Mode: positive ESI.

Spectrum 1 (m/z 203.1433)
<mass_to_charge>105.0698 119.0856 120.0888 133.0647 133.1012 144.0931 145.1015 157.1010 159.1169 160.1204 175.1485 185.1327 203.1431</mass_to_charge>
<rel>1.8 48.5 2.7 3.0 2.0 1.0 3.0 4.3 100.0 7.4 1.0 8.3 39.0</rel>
<label>"" "C9H11+ (loss of C5H8O)" "" "" "" "" "" "C12H13+ (loss of C2H6O)" "C12H15+ (loss of C2H4O)" "" "" "C14H17+ (loss of H2O)" "C14H19O+ precursor"</label>
ID: Composition C14H19O+; not identified further. Retention 3.0 min.

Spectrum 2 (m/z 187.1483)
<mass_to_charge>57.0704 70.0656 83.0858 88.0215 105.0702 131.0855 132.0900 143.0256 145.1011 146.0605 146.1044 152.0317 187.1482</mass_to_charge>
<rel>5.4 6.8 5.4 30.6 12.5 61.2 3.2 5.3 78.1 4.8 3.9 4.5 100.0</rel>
<label>"C4H9+ (loss of C10H10)" "" "C6H11+ (loss of C8H8)" "" "C8H9+ (loss of C6H10)" "C10H11+ (loss of C4H8)" "" "" "C11H13+ (loss of C3H6)" "" "" "" "C14H19+ precursor"</label>
ID: Composition C14H19+; not identified further. Retention 3.0 min.

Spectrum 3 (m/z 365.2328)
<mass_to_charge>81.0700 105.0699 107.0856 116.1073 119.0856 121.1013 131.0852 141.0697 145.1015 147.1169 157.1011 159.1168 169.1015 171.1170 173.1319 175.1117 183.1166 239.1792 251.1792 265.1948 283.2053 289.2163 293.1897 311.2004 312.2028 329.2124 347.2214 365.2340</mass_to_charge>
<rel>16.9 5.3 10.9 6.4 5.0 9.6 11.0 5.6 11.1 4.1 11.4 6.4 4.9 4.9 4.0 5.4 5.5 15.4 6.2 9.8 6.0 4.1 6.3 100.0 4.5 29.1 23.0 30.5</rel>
<label>"C6H9+" "C8H9+" "C8H11+" "" "C9H11+" "C9H13+" "C10H11+" "C11H9+" "C11H13+" "C11H15+" "C12H13+" "C12H15+" "C13H13+ (loss of C8H20O5)" "C13H15+ (loss of C8H18O5)" "C13H17+ (loss of C8H16O5)" "C12H15O+ (loss of C9H18O4)" "C14H15+ (loss of C7H18O5)" "C18H23+ (loss of C3H10O5)" "C19H23+ (loss of C2H10O5)" "C20H25+ (loss of CH8O5)" "C20H27O+ (loss of CH6O4)" "C19H29O2+ (loss of C2H4O3)" "C21H25O+ (loss of H8O4)" "C21H27O2+ (loss of 3 H2O)" "" "C21H29O3+ (loss of 2 H2O)" "C21H31O4+ (loss of H2O)" "C21H33O5+ precursor"</label>
ID: C21H33O5+; most likely C21H32O5 as [M+H]+. No structure assigned. Retention 3.0 min.
Chance of each structure for C21H32O5 [M+H]+: 0.27 3a,11b,21-Trihydroxy-20-oxo-5b-pregnan-18-al, CC12CCC(O)CC1CCC1C2C(O)CC2(C=O)C(C(=O)CO)CCC12; 0.16 Tetrahydrocortisone, CC12CCC(O)CC1CCC1C2C(=O)CC2(C)C1CCC2(O)C(=O)CO; 0.05 Tetrahydroaldosterone, CC12CCC(O)CC1CCC1C2C2CC3(C(O)O2)C(C(=O)CO)CCC13; 0.52 none of these

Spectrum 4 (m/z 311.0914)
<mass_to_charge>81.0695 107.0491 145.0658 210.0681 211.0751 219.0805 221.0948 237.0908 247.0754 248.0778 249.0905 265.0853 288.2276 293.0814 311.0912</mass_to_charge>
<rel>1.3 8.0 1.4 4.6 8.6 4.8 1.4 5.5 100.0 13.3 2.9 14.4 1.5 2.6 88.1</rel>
<label>"" "C7H7O+" "" "" "C14H11O2+ (loss of C4H4O3)" "C16H11O+ (loss of C2H4O4)" "" "C16H13O2+ (loss of C2H2O3)" "C17H11O2+ (loss of CH2O2 + H2O)" "" "" "C17H13O3+ (loss of CH2O2)" "" "" "C18H15O5+ precursor"</label>
ID: C18H15O5+; most likely C18H14O5 as [M+H]+. No structure assigned. Retention 3.2 min.

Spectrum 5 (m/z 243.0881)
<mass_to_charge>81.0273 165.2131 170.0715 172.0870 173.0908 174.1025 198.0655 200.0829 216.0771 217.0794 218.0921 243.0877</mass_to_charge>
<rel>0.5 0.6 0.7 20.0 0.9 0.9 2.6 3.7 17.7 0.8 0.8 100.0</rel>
<label>"" "" "C10H8N3+ (loss of C2H3NO2)" "C10H10N3+ (loss of C2HNO2)" "" "" "C11H8N3O+ (loss of CH3NO)" "C11H10N3O+ (loss of HNCO)" "C11H10N3O2+ (loss of HCN)" "" "" "C12H11N4O2+ precursor"</label>
ID: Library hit: lumichrome; C12H10N4O2; [M+H]+; Cc1cc2nc3nc(O)nc(O)c3nc2cc1C. Retention 3.2 min.

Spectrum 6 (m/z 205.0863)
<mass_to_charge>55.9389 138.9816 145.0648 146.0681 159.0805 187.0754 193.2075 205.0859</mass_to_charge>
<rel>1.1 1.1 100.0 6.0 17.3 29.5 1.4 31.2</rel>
<label>"" "" "C10H9O+ (loss of C2H4O2)" "" "C11H11O+ (loss of CH2O2)" "C12H11O2+ (loss of H2O)" "" "C12H13O3+ precursor"</label>
ID: Composition C12H13O3+; not identified further. Retention 3.3 min.

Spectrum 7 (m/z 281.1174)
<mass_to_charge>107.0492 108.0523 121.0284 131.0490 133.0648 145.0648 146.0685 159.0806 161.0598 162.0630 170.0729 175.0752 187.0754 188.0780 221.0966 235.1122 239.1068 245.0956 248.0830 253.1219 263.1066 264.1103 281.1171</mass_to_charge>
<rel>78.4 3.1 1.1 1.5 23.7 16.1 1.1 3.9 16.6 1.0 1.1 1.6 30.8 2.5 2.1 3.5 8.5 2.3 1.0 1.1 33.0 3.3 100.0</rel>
<label>"C7H7O+ (loss of C11H10O2)" "" "" "" "C9H9O+ (loss of C9H8O2)" "C10H9O+ (loss of C8H8O2)" "" "C11H11O+ (loss of C7H6O2)" "C10H9O2+ (loss of C8H8O)" "" "" "" "C12H11O2+ (loss of C6H6O)" "" "" "C17H15O+ (loss of CH2O2)" "C16H15O2+ (loss of C2H2O)" "" "" "" "C18H15O2+ (loss of H2O)" "" "C18H17O3+ precursor"</label>
ID: Composition C18H17O3+; not identified further. Retention 3.3 min.

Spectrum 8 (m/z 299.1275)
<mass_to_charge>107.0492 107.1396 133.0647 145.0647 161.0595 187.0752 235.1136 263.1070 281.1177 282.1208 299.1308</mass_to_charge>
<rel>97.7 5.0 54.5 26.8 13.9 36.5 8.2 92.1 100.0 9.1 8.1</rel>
<label>"C7H7O+ (piece *Cc1cccc(O)c1)" "" "C9H9O+ (loss of C9H10O3)" "C10H9O+ (loss of C8H10O3)" "C10H9O2+ (loss of C8H10O2)" "C12H11O2+ (loss of C6H8O2)" "" "C18H15O2+ (loss of 2 H2O)" "C18H17O3+ (loss of H2O)" "" "C18H19O4+ precursor"</label>
ID: [M+H]+ of Enterolactone (C18H18O4); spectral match. O=C1OCC(Cc2cccc(O)c2)C1Cc1cccc(O)c1. Retention 3.3 min.

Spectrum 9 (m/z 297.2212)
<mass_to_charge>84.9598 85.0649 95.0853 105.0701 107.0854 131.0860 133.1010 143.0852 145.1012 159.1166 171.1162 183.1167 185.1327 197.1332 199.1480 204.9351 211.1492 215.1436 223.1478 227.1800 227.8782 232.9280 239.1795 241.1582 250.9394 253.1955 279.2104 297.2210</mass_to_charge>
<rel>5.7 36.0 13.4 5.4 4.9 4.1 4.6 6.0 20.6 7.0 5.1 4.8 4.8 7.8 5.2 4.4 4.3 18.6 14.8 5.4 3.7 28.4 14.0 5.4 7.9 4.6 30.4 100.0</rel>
<label>"" "C5H9O+" "C7H11+" "C8H9+ (loss of C13H20O)" "C8H11+ (loss of C13H18O)" "C10H11+ (loss of C11H18O)" "C10H13+ (loss of C11H16O)" "C11H11+ (loss of C10H18O)" "C11H13+ (loss of C10H16O)" "C12H15+ (loss of C9H14O)" "C13H15+ (loss of C8H14O)" "C14H15+ (loss of C7H14O)" "C14H17+ (loss of C7H12O)" "C15H17+ (loss of C6H12O)" "C15H19+ (loss of C6H10O)" "" "" "C15H19O+ (loss of C6H10)" "C17H19+ (loss of C4H10O)" "C17H23+ (loss of C4H6O)" "" "" "C18H23+ (loss of C3H6O)" "C17H21O+ (loss of C4H8)" "" "C19H25+ (loss of C2H4O)" "C21H27+ (loss of H2O)" "C21H29O+ precursor"</label>
ID: Composition C21H29O+; not identified further. Class: Steroids and steroid derivatives. Retention 3.3 min.
Chance of each structure: 0.26 7-Dehydropregnenolone, CC(=O)C1CCC2C3=CC=C4CC(O)CCC4(C)C3CCC12C as [M+H-H2O]+; 0.18 CC(=O)C1CCC2C3=CC=C4C=CCCC4(C)C3CCC12C as [M+H]+; 0.56 none of these

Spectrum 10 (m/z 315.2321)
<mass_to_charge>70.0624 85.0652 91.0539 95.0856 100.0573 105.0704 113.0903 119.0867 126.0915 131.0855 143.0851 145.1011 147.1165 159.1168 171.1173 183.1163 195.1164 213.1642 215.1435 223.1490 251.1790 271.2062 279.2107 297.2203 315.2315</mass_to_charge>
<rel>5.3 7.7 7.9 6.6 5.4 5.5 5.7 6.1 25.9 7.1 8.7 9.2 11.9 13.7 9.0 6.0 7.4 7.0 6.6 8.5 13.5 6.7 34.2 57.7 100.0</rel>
<label>"" "C5H9O+" "C7H7+" "C7H11+" "" "C8H9+" "" "" "" "C10H11+ (loss of C11H20O2)" "C11H11+ (loss of C10H20O2)" "C11H13+ (loss of C10H18O2)" "C11H15+ (loss of C10H16O2)" "C12H15+ (loss of C9H16O2)" "C13H15+ (loss of C8H16O2)" "C14H15+ (loss of C7H16O2)" "" "C16H21+ (loss of C5H10O2)" "C15H19O+ (loss of C6H12O)" "" "C19H23+ (loss of C2H8O2)" "C19H27O+ (loss of C2H4O)" "C21H27+ (loss of 2 H2O)" "C21H29O+ (loss of H2O)" "C21H31O2+ precursor"</label>
ID: Composition C21H31O2+; not identified further. Class: Steroids and steroid derivatives. Retention 3.3 min.
Chance of each structure: 0.30 Alfaxalone, CC(=O)C1CCC2C3CCC4CC(O)CCC4(C)C3C(=O)CC12C as [M+H-H2O]+; 0.24 7-Dehydropregnenolone, CC(=O)C1CCC2C3=CC=C4CC(O)CCC4(C)C3CCC12C as [M+H]+; 0.08 CC(=O)C1CCC2C3CC(O)C4CC(O)CCC4(C)C3=CCC12C as [M+H-H2O]+; 0.03 CC(=O)C1CCC2C3CC=C4CC(O)CCC4(C)C3CC(O)C12C as [M+H-H2O]+; 0.35 none of these

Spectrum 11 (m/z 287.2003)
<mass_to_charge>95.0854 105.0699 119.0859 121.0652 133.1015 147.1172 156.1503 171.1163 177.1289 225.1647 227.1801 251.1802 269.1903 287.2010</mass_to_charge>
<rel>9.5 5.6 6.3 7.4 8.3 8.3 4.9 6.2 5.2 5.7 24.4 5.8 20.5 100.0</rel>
<label>"C7H11+ (loss of C12H16O2)" "C8H9+ (loss of C11H18O2)" "C9H11+ (loss of C10H16O2)" "C8H9O+ (loss of C11H18O)" "C10H13+ (loss of C9H14O2)" "C11H15+ (loss of C8H12O2)" "" "C13H15+ (loss of C6H12O2)" "" "C17H21+ (loss of C2H6O2)" "C17H23+ (loss of C2H4O2)" "C19H23+ (loss of 2 H2O)" "C19H25O+ (loss of H2O)" "C19H27O2+ precursor"</label>
ID: Composition C19H27O2+; not identified further. Retention 3.3 min.
Chance of each structure for C19H26O2 [M+H]+: 0.09 CC12CCC3C(CC(=O)C4CC=CCC43C)C1CCC2=O; 0.03 CC12CCC3C(CC=C4C=CCCC43C)C1CCC(=O)O2 (in silico); 0.88 none of these

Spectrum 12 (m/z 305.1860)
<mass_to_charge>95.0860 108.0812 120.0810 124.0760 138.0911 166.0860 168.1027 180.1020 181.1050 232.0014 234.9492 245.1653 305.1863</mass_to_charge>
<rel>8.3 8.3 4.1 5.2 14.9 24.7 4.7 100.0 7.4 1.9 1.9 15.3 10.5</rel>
<label>"C7H11+" "C7H10N+ (loss of C10H15NO3)" "C8H10N+ (loss of C9H15NO3)" "C7H10NO+ (loss of C10H15NO2)" "C8H12NO+ (loss of C9H13NO2)" "C9H12NO2+ (loss of C8H13NO)" "C9H14NO2+ (loss of C8H11NO)" "C10H14NO2+ (loss of C7H11NO)" "" "" "" "C15H21N2O+ (loss of C2H4O2)" "C17H25N2O3+ precursor"</label>
ID: Composition C17H25N2O3+; not identified further. Retention 3.3 min.

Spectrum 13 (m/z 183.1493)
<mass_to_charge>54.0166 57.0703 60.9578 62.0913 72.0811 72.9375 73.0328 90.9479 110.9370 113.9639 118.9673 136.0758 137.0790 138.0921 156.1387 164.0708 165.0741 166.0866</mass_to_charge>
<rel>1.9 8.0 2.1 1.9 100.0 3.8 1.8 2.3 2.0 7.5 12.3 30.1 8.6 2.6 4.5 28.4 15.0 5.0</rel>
<label>"" "C4H9+ (loss of C6H10N2O)" "" "" "C4H10N+ (loss of C6H9NO)" "" "" "" "" "" "" "" "" "" "C9H18NO+ (loss of HCN)" "" "" ""</label>
ID: Composition C10H19N2O+; not identified further. Retention 3.3 min.

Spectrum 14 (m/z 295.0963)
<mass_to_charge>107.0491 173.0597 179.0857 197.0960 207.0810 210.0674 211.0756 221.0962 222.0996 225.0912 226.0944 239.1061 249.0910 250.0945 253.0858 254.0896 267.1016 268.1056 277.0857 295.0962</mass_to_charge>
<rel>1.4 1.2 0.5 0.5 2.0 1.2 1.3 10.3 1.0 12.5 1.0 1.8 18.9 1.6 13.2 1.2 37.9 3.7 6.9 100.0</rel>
<label>"" "" "" "" "C15H11O+ (loss of C3H4O3)" "" "" "C16H13O+ (loss of C2H2O3)" "" "C15H13O2+ (loss of C3H2O2)" "" "C16H15O2+ (loss of C2O2)" "C17H13O2+ (loss of CH2O2)" "" "C16H13O3+ (loss of C2H2O)" "" "C17H15O3+ (loss of CO)" "" "C18H13O3+ (loss of H2O)" "C18H15O4+ precursor"</label>
ID: Composition C18H15O4+; not identified further. Retention 3.4 min.

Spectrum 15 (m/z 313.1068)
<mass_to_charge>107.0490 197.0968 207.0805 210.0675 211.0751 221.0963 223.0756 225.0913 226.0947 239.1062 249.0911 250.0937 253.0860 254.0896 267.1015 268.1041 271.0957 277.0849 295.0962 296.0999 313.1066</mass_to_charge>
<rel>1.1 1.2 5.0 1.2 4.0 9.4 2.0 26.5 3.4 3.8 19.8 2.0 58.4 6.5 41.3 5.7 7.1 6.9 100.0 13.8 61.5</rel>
<label>"" "" "C15H11O+ (loss of C3H6O4)" "" "" "C16H13O+ (loss of C2H4O4)" "" "C15H13O2+ (loss of C3H4O3)" "" "" "C17H13O2+ (loss of CH2O2 + H2O)" "" "C16H13O3+ (loss of C2H4O2)" "" "C17H15O3+ (loss of CH2O2)" "" "C16H15O4+ (loss of C2H2O)" "C18H13O3+ (loss of 2 H2O)" "C18H15O4+ (loss of H2O)" "" "C18H17O5+ precursor"</label>
ID: C18H17O5+; most likely C18H16O5 as [M+H]+. No structure assigned. Retention 3.4 min.

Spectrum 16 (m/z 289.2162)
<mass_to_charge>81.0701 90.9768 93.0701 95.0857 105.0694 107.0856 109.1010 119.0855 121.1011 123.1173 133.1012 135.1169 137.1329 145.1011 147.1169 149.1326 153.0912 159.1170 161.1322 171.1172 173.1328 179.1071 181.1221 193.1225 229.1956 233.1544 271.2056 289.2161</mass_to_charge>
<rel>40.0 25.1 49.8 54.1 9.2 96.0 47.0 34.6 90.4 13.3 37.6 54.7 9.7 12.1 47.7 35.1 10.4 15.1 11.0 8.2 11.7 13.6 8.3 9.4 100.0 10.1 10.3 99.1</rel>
<label>"C6H9+" "" "C7H9+ (loss of C12H20O2)" "C7H11+ (loss of C12H18O2)" "C8H9+ (loss of C11H20O2)" "C8H11+ (loss of C11H18O2)" "C8H13+ (loss of C11H16O2)" "C9H11+ (loss of C10H18O2)" "C9H13+ (loss of C10H16O2)" "C9H15+ (loss of C10H14O2)" "C10H13+ (loss of C9H16O2)" "C10H15+ (loss of C9H14O2)" "C10H17+ (loss of C9H12O2)" "C11H13+ (loss of C8H16O2)" "C11H15+ (loss of C8H14O2)" "C11H17+ (loss of C8H12O2)" "C9H13O2+ (loss of C10H16)" "C12H15+ (loss of C7H14O2)" "C12H17+ (loss of C7H12O2)" "C13H15+ (loss of C6H14O2)" "C13H17+ (loss of C6H12O2)" "C11H15O2+ (loss of C8H14)" "C11H17O2+ (loss of C8H12)" "C12H17O2+ (loss of C7H12)" "C17H25+ (loss of C2H4O2)" "C15H21O2+ (loss of C4H8)" "C19H27O+ (loss of H2O)" "C19H29O2+ precursor"</label>
ID: Composition C19H29O2+; not identified further. Retention 3.4 min.
Chance of each structure: 0.14 Oxandrolone, CC12COC(=O)CC1CCC1C2CCC2(C)C1CCC2(C)O as [M+H-H2O]+; 0.09 CC1(C)CCC2=C1CCC1C2CCC2CC(=O)OCC21C as [M+H]+; 0.77 none of these

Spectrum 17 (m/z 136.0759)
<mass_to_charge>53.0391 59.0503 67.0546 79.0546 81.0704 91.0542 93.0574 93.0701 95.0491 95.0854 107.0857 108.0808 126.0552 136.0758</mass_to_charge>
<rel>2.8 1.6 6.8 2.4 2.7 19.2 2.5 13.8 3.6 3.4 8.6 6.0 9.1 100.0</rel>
<label>"C4H5+ (loss of C4H5NO)" "" "C5H7+ (loss of C3H3NO)" "C6H7+ (loss of C2H3NO)" "C6H9+ (loss of C2HNO)" "C7H7+ (loss of CH3NO)" "" "C7H9+ (loss of HNCO)" "C6H7O+ (loss of C2H3N)" "" "" "C7H10N+ (loss of CO)" "" "C8H10NO+ precursor"</label>
ID: Composition C8H10NO+; not identified further. Retention 3.5 min.

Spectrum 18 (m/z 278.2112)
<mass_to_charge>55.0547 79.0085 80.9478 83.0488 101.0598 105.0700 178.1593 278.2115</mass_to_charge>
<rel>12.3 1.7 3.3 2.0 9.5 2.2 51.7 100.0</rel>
<label>"C4H7+" "" "" "" "C5H9O2+ (loss of C12H19N)" "C8H9+ (loss of C9H19NO2)" "C12H20N+ (loss of C5H8O2)" "C17H28NO2+ precursor"</label>
ID: Composition C17H28NO2+; not identified further. Retention 3.5 min.

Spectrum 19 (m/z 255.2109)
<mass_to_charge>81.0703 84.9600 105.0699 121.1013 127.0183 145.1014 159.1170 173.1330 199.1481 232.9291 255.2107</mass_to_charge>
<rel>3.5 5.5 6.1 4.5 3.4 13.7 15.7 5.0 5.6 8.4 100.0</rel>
<label>"C6H9+ (loss of C13H18)" "" "C8H9+ (loss of C11H18)" "C9H13+ (loss of C10H14)" "" "C11H13+ (loss of C8H14)" "C12H15+ (loss of C7H12)" "C13H17+ (loss of C6H10)" "C15H19+ (loss of C4H8)" "" "C19H27+ precursor"</label>
ID: Composition C19H27+; not identified further. Retention 3.5 min.
Chance of each structure: 0.27 Androsterone, CC12CCC3C(CCC4CC(O)CCC43C)C1CCC2=O as [M+H-2H2O]+; 0.18 CC12C=CCC1C1C(O)CC3CC(O)CCC3(C)C1CC2 as [M+H-2H2O]+; 0.04 CC12C=CCC=C1CCC1C2=CCC2(C)CCCC12 as [M+H]+; 0.03 Cetadiol, CC12CCC3C(CC=C4CC(O)CCC43C)C1CC(O)C2 as [M+H-2H2O]+; 0.48 none of these

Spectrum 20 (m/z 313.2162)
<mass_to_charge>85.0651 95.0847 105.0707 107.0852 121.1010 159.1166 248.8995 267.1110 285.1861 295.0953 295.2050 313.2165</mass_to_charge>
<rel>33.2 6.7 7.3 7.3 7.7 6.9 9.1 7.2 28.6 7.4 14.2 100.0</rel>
<label>"C5H9O+" "C7H11+" "C8H9+" "C8H11+" "C9H13+ (loss of C12H16O2)" "C12H15+ (loss of C9H14O2)" "" "" "C19H25O2+ (loss of C2H4)" "" "C21H27O+ (loss of H2O)" "C21H29O2+ precursor"</label>
ID: Composition C21H29O2+; not identified further. Retention 3.6 min.

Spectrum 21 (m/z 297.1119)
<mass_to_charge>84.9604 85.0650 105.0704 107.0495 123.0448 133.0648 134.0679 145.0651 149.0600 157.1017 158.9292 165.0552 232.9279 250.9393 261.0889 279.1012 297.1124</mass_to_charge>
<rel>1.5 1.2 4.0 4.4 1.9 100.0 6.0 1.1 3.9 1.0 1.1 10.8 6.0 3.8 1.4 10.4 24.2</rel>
<label>"" "C5H9O+" "C8H9+ (loss of C10H8O4)" "C7H7O+ (loss of C11H10O3)" "C7H7O2+ (loss of C11H10O2)" "C9H9O+ (loss of C9H8O3)" "" "" "C9H9O2+ (loss of C9H8O2)" "" "" "C9H9O3+ (loss of C9H8O)" "" "" "" "C18H15O3+ (loss of H2O)" "C18H17O4+ precursor"</label>
ID: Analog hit: Enterolactone | O=C1OCC(Cc2cccc(O)c2)C1Cc1cccc(O)c1 | [M+H-H2O]+ | delta +15.9949 | +O. 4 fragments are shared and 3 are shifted. Ion formula C18H17O4+. Most simply an extra oxygen (hydroxylated or oxidized form), position undetermined. The formula is firmer than the structure. Retention 3.6 min.

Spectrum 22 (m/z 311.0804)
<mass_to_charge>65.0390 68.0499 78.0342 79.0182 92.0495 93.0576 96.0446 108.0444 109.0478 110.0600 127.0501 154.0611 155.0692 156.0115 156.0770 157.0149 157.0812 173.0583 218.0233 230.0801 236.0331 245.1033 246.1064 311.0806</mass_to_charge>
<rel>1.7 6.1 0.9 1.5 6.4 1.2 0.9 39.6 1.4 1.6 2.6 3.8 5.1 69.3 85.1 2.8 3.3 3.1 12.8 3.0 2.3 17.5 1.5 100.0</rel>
<label>"C5H5+" "" "" "" "C6H6N+" "" "" "C6H6NO+" "" "C6H8NO+" "C5H7N2O2+ (loss of C7H8N2O2S)" "C6H8N3O2+ (loss of C6H7NO2S)" "" "C6H6NO2S+ (loss of C6H9N3O2)" "C6H10N3O2+ (loss of C6H5NO2S)" "" "" "" "C6H8N3O4S+ (loss of C6H7N)" "" "" "C12H13N4O2+ (loss of H2O2S)" "" "C12H15N4O4S+ precursor"</label>
ID: Neutral formula C12H14N4O4S ([M+H]+); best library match Sulfadimethoxine, SMILES COc1cc(NS(=O)(=O)c2ccc(N)cc2)nc(OC)n1. Could also be Sulfadoxine (COc1ncnc(NS(=O)(=O)c2ccc(N)cc2)c1OC). (Benzenoids / Benzene and substituted derivatives). Retention 3.6 min.

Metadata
Sample origin: Rattus norvegicus
Mass spectrometer: Q Exactive
Method: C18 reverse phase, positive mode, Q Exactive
Extract: 50% MeOH
Material: cecum
Setting: site MI
Title: CMI - SEED - Cecum Metabolomics
Keywords: rat, cecum, SEED, CMI
MassIVE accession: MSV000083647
